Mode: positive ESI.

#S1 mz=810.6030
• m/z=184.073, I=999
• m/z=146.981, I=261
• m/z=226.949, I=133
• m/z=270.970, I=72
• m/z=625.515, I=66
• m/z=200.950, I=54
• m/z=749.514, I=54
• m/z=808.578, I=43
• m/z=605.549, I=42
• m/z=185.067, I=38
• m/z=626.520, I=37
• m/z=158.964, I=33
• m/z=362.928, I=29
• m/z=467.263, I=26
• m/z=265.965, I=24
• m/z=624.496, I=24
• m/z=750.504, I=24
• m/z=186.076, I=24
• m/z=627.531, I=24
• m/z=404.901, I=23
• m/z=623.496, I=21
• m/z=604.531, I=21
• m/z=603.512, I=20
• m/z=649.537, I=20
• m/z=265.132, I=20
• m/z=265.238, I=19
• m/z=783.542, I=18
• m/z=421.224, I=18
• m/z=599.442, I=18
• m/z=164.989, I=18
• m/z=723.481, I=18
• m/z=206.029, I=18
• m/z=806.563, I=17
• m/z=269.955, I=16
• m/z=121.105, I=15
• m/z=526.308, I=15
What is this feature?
[M+H]+ of PC 38:4, C46H84NO8P. It comes off at 11.6 min.
Peak formulas, by exact mass: 605.549 C39H73O4+; 184.073 C5H15NO4P+

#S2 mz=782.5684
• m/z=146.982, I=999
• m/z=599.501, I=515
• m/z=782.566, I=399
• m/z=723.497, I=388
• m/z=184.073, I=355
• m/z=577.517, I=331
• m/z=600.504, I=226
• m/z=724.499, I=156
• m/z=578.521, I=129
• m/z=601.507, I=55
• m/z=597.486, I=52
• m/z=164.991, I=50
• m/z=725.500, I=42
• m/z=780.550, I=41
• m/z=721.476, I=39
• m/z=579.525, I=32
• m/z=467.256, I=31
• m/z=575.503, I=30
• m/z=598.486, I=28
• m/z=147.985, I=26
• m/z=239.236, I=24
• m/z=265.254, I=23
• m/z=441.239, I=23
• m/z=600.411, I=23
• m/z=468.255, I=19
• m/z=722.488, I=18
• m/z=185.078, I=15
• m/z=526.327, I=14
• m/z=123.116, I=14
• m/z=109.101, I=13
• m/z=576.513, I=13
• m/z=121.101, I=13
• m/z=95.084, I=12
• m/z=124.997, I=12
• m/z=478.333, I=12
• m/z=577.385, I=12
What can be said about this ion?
Ion formula C42H82NNaO8P+; adduct and structure open. Likely class: Glycerophospholipids. It comes off at 12.2 min.
Peak formulas, by exact mass: 782.566 precursor; 723.497 C39H73NaO8P+ (loss of C3H9N); 164.991 C2H7NaO5P+; 146.982 C2H5NaO4P+

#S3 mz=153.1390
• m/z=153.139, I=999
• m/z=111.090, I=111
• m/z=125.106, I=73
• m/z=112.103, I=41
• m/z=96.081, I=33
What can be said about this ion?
Ion formula C9H17N2+; adduct and structure open. Likely class: Azepanes. It comes off at 11.9 min.
Peak formulas, by exact mass: 153.139 precursor; 125.106 C7H13N2+ (loss of C2H4); 111.090 C6H11N2+ (loss of C3H6); 96.081 C6H10N+ (loss of C3H7N)

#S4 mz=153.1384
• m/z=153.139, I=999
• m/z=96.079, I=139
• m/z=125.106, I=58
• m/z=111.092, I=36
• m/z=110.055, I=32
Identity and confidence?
Ion formula C9H17N2+; adduct and structure open. Likely class: Azepanes. It comes off at 11.7 min.
Peak formulas, by exact mass: 153.139 precursor; 125.106 C7H13N2+ (loss of C2H4); 111.092 C6H11N2+ (loss of C3H6); 96.079 C6H10N+ (loss of C3H7N)

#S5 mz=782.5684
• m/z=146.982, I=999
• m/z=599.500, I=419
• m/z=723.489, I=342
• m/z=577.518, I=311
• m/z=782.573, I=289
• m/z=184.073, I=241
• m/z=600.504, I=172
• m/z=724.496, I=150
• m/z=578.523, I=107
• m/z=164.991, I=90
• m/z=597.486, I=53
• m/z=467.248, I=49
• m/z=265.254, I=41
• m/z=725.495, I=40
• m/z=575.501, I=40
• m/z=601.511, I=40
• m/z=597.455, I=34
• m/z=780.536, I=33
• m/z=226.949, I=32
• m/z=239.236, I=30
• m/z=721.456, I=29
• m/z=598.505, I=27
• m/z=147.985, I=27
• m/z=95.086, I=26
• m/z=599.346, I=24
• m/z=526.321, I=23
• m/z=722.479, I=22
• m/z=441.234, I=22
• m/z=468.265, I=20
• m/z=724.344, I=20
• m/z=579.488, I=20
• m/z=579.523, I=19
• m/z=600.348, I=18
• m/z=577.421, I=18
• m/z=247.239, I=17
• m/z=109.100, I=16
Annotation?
Ion formula C42H82NNaO8P+; adduct and structure open. Likely class: Glycerophospholipids. It comes off at 11.2 min.
Peak formulas, by exact mass: 782.573 precursor; 723.489 C39H73NaO8P+ (loss of C3H9N); 265.254 C18H33O+; 164.991 C2H7NaO5P+; 146.982 C2H5NaO4P+

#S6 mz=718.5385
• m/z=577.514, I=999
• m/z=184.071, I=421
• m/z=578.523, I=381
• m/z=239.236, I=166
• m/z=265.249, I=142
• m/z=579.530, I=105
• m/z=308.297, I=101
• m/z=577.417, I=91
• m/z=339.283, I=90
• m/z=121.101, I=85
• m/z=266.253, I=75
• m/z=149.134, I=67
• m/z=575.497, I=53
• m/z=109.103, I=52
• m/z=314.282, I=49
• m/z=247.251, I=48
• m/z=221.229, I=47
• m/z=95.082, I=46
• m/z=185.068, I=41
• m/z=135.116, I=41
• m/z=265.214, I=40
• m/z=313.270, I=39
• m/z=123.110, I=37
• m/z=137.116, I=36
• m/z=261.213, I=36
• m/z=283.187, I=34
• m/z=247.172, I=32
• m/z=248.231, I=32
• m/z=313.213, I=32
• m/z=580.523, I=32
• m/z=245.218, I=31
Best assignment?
Ion formula C39H77NO8P+; adduct and structure open. Likely class: Glycerophospholipids. It comes off at 8.6 min.
Peak formulas, by exact mass: 578.523 C33H73NO4P+ (loss of C6H4O4); 577.514 C37H69O4+ (loss of C2H8NO4P); 577.417 C31H62O7P+ (loss of C8H15NO); 314.282 C22H36N+; 308.297 C20H38NO+; 265.214 C17H29O2+; 239.236 C16H31O+; 184.071 C5H15NO4P+; 135.116 C10H15+; 121.101 C9H13+; 109.103 C8H13+

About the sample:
Source given for the study: animalia
MS platform: maXis
Preparation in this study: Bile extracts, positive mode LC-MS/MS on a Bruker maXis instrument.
Material: bile
Method: positive mode LC-MS/MS, maXis
Project: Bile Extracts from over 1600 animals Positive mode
